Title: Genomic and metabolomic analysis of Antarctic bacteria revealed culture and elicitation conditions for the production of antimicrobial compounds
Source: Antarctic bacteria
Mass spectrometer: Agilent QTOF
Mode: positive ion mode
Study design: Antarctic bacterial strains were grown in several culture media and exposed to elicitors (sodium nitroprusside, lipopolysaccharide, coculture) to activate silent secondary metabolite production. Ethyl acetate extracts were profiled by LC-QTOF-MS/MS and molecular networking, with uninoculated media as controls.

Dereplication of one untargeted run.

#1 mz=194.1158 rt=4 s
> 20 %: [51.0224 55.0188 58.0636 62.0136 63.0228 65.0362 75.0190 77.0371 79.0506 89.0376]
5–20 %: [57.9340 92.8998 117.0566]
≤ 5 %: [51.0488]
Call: Ion C11H16NO2+, likely [M+H]+ of C11H15NO2; structure open.
Annotated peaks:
89.0376: C7H5+
77.0371: C6H5+
63.0228: C5H3+
58.0636: C3H8N+
55.0188: C3H3O+
51.0224: C4H3+
Chance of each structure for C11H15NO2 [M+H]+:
3,4-Methylenedioxy-N-methylamphetamine (MDMA), CNC(C)Cc1ccc2c(c1)OCO2 (0.10)
1,3-Benzodioxolylbutanamine, CCC(N)Cc1ccc2c(c1)OCO2 (0.06)
none of these (0.84)

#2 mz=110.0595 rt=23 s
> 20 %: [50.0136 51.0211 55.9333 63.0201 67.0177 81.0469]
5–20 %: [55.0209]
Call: The ion is C6H8NO+.
Annotated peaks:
67.0177: C4H3O+
51.0211: C4H3+

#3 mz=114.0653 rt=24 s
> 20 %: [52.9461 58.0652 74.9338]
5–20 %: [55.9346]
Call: Ion C4H8N3O+, likely [M+H]+ of C4H7N3O; structure open.
Annotated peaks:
58.0652: C3H8N+

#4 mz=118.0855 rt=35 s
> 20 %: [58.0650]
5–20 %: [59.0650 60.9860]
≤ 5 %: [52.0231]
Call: The ion is C5H12NO2+.
Annotated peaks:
58.0650: C3H8N+

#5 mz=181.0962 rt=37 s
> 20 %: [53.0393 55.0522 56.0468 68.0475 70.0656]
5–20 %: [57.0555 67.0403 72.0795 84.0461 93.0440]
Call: The ion is C9H13N2O2+.
Annotated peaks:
93.0440: C5H5N2+
72.0795: C4H10N+
70.0656: C4H8N+
53.0393: C4H5+

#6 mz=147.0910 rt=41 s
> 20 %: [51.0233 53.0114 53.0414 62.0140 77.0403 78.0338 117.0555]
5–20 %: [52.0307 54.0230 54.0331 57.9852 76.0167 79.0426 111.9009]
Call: Ion C9H11N2+, likely [M+H]+ of C9H10N2; structure open.
Annotated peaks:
78.0338: C5H4N+
54.0331: C3H4N+
51.0233: C4H3+
Chance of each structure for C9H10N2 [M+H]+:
Dimethylbenzimidazole, Cc1cc2nc[nH]c2cc1C (0.34)
Myosmine, c1cncc(C2=NCCC2)c1 (0.07)
Cc1ccc2c(n1)NCC=C2 (in silico) (0.03)
none of these (0.56)

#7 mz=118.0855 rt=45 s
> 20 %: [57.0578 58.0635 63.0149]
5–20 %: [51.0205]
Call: The ion is C5H12NO2+.
Annotated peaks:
58.0635: C3H8N+

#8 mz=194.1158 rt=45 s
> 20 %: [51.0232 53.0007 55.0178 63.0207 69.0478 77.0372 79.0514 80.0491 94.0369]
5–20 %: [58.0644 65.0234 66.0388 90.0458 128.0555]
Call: The ion is C11H16NO2+.
Annotated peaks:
80.0491: C5H6N+
77.0372: C6H5+
58.0644: C3H8N+
55.0178: C3H3O+
53.0007: C3HO+
51.0232: C4H3+
Chance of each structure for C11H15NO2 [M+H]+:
3,4-Methylenedioxy-N-methylamphetamine (MDMA), CNC(C)Cc1ccc2c(c1)OCO2 (0.08)
1,3-Benzodioxolylbutanamine, CCC(N)Cc1ccc2c(c1)OCO2 (0.07)
none of these (0.85)

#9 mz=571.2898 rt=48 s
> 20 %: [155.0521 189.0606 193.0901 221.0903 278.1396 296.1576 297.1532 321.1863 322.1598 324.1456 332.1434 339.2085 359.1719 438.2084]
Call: Unknown.

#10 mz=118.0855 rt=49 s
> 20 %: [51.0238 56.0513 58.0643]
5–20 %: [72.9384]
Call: The ion is C5H12NO2+.
Annotated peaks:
58.0643: C3H8N+
51.0238: C4H3+

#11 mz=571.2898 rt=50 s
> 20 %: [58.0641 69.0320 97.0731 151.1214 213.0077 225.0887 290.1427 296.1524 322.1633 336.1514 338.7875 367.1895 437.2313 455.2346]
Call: Unknown.

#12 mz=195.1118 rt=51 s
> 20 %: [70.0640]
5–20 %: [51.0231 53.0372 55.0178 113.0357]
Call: Ion C10H15N2O2+, likely [M+H]+ of C10H14N2O2; structure open.
Annotated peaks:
113.0357: C4H5N2O2+
70.0640: C4H8N+
55.0178: C3H3O+
53.0372: C4H5+
51.0231: C4H3+
Chance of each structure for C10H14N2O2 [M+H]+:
O=C1C2CCCN2C(=O)C2CCCN12 (0.37)
none of these (0.63)

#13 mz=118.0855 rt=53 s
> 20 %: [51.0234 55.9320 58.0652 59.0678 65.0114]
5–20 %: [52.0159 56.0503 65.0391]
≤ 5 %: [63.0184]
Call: The ion is C5H12NO2+.
Annotated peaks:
65.0391: C5H5+
58.0652: C3H8N+
56.0503: C3H6N+
51.0234: C4H3+

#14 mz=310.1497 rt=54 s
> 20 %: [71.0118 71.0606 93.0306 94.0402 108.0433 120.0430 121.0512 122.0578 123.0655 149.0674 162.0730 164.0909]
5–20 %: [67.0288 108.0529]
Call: The ion is C13H20N5O4+. Class: Purine nucleosides.
Annotated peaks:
121.0512: C5H5N4+
120.0430: C7H6NO+
108.0433: C6H6NO+
94.0402: C4H4N3+
71.0606: C3H7N2+
71.0118: C3H3O2+
67.0288: C3H3N2+

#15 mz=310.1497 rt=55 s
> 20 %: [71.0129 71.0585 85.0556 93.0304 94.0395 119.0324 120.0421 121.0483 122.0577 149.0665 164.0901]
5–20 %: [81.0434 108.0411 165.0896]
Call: The ion is C13H20N5O4+.
Annotated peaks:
165.0896: C10H13O2+
164.0901: C6H14NO4+
121.0483: C4H9O4+
94.0395: C4H4N3+
81.0434: C4H5N2+
71.0129: C3H3O2+

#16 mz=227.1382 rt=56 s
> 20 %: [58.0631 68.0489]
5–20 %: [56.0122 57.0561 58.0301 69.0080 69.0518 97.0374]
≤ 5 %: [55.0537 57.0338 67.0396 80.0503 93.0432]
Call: Ion C11H19N2O3+, likely [M+H]+ of C11H18N2O3; structure open.
Annotated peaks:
69.0080: C2HN2O+
68.0489: C4H6N+
58.0301: C2H4NO+
57.0338: C3H5O+
56.0122: C2H2NO+
55.0537: C4H7+
Chance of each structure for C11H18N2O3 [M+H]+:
CC(C)CC1NC(=O)C2C(O)CCN2C1=O (0.10)
cyclo(L-Leu-L-4-Hyp), CC(C)CC1NC(=O)C2CC(O)CN2C1=O (0.09)
CCC(C)C1NC(=O)C2C(O)CCN2C1=O (0.06)
CCC(C)C1NC(=O)C2CC(O)CN2C1=O (0.04)
none of these (0.71)

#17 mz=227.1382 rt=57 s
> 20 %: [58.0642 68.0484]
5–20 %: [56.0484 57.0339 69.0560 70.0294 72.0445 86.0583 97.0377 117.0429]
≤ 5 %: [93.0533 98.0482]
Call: Ion C11H19N2O3+, likely [M+H]+ of C11H18N2O3; structure open.
Annotated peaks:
117.0429: C7H5N2+
97.0377: C4H5N2O+
93.0533: C3H9O3+
86.0583: C4H8NO+
72.0445: C3H6NO+
70.0294: C3H4NO+
68.0484: C4H6N+
58.0642: C3H8N+
57.0339: C3H5O+
56.0484: C3H6N+
Chance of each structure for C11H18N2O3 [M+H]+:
CC(C)CC1NC(=O)C2C(O)CCN2C1=O (0.10)
cyclo(L-Leu-L-4-Hyp), CC(C)CC1NC(=O)C2CC(O)CN2C1=O (0.09)
CCC(C)C1NC(=O)C2C(O)CCN2C1=O (0.06)
CCC(C)C1NC(=O)C2CC(O)CN2C1=O (0.04)
none of these (0.71)

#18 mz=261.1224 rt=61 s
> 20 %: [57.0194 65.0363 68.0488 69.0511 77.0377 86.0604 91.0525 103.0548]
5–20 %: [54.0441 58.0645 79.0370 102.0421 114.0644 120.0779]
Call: Ion C14H17N2O3+, likely [M+H]+ of C14H16N2O3; structure open.
Annotated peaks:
103.0548: C8H7+
91.0525: C7H7+
86.0604: C4H8NO+
77.0377: C6H5+
68.0488: C4H6N+
58.0645: C3H8N+
Chance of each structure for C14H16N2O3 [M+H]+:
cyclo(Phe-4-Hyp), O=C1C(Cc2ccccc2)N=C(O)C2CC(O)CN12 (0.33)
cyclo(-L-Phe-D-6-Hyp), O=C1C(Cc2ccccc2)N=C(O)C2(O)CCCN12 (0.07)
CC12CCC(=O)N1C(Cc1ccccc1)C(=O)N2O (0.06)
O=C1NC(Cc2ccccc2)C(=O)N2CCC(O)C12 (0.05)
none of these (0.49)

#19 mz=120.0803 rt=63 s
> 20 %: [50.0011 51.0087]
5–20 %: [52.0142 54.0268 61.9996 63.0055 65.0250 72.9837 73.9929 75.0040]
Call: The ion is C8H10N+.
Annotated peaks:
50.0011: C3N+

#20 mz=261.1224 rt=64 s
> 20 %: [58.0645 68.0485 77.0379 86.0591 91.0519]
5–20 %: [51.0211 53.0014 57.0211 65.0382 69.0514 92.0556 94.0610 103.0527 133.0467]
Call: Ion C14H17N2O3+, likely [M+H]+ of C14H16N2O3; structure open.
Annotated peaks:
103.0527: C8H7+
86.0591: C4H8NO+
77.0379: C6H5+
68.0485: C4H6N+
65.0382: C5H5+
58.0645: C3H8N+
53.0014: C3HO+
51.0211: C4H3+
Chance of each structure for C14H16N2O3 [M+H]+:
cyclo(Phe-4-Hyp), O=C1C(Cc2ccccc2)N=C(O)C2CC(O)CN12 (0.33)
cyclo(-L-Phe-D-6-Hyp), O=C1C(Cc2ccccc2)N=C(O)C2(O)CCCN12 (0.07)
CC12CCC(=O)N1C(Cc1ccccc1)C(=O)N2O (0.06)
O=C1NC(Cc2ccccc2)C(=O)N2CCC(O)C12 (0.05)
none of these (0.49)

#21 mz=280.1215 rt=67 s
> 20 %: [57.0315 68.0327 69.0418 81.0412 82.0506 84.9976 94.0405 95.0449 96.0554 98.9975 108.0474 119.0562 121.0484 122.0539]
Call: Unknown.

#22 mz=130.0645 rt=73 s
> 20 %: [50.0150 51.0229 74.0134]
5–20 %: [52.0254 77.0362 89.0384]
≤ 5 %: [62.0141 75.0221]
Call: [M+H]+, C9H7N, c1ccc2ccccc2n1, Quinoline [level 2].
Annotated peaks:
51.0229: C4H3+

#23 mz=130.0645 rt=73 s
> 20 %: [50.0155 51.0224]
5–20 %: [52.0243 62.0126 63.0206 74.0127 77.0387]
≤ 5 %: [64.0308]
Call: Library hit: Quinoline; C9H7N; [M+H]+; c1ccc2ncccc2c1.
Annotated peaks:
77.0387: C6H5+ phenyl
51.0224: C4H3+

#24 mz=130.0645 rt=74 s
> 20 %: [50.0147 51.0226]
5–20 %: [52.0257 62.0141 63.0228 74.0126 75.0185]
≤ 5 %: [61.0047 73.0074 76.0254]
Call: Quinoline, C9H7N, [M+H]+, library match (level 2). SMILES c1ccc2ncccc2c1.
Annotated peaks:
63.0228: C5H3+
51.0226: C4H3+

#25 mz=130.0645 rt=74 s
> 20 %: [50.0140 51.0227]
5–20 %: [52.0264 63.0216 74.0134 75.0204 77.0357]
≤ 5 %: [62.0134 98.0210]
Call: C9H7N, seen as [M+H]+. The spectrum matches Quinoline, c1cccc2cccnc12 (MSI level 2).
Annotated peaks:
63.0216: C5H3+
51.0227: C4H3+

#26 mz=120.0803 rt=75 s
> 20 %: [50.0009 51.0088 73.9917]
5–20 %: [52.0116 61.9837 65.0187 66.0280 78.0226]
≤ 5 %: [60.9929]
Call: The ion is C8H10N+.
Annotated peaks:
50.0009: C3N+

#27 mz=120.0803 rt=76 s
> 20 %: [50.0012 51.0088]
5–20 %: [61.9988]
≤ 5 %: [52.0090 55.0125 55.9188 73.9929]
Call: The ion is C8H10N+.
Annotated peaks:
50.0012: C3N+

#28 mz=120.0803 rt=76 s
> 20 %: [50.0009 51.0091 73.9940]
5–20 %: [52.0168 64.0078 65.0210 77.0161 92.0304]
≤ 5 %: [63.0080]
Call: The ion is C8H10N+.
Annotated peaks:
52.0168: C3H2N+
50.0009: C3N+

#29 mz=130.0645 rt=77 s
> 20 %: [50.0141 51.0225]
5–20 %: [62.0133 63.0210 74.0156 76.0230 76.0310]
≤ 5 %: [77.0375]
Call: Putatively Quinoline (C9H7N, [M+H]+): c1ccc2ncccc2c1.
Annotated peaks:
77.0375: C6H5+ phenyl
51.0225: C4H3+

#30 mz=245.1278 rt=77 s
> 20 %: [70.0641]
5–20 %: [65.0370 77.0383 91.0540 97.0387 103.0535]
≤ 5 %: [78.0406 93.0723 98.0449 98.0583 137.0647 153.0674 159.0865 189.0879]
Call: The ion is C14H17N2O2+.
Annotated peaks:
103.0535: C8H7+
98.0583: C5H8NO+
97.0387: C4H5N2O+
91.0540: C7H7+
77.0383: C6H5+
70.0641: C4H8N+
65.0370: C5H5+

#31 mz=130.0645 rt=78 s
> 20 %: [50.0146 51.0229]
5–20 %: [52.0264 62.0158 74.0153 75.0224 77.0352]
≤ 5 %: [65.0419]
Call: Quinoline, C9H7N, [M+H]+, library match (level 2). SMILES c1ccc2ncccc2c1.
Annotated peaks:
51.0229: C4H3+

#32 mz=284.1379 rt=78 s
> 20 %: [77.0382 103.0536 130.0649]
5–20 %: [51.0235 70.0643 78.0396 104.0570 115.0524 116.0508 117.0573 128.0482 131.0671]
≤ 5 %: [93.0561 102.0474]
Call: C16H17N3O2, [M+H]+: cyclo(L-Trp-L-Pro) or an isomer (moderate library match). O=C1NC(Cc2c[nH]c3ccccc23)C(=O)N2CCCC12.
Annotated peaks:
130.0649: C9H8N+
128.0482: C9H6N+
115.0524: C9H7+
103.0536: C8H7+
77.0382: C6H5+
70.0643: C4H8N+
51.0235: C4H3+

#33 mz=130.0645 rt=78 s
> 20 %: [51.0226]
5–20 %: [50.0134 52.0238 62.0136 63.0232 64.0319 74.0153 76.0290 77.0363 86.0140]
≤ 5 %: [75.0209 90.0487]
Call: Formula C9H7N, ion [M+H]+. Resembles Quinoline (c1ccc2ncccc2c1) but not peak for peak; possibly an isomer. Co-elutes with 32, which gives this ion as a fragment: possibly formed in the source.
Annotated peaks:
63.0232: C5H3+
51.0226: C4H3+
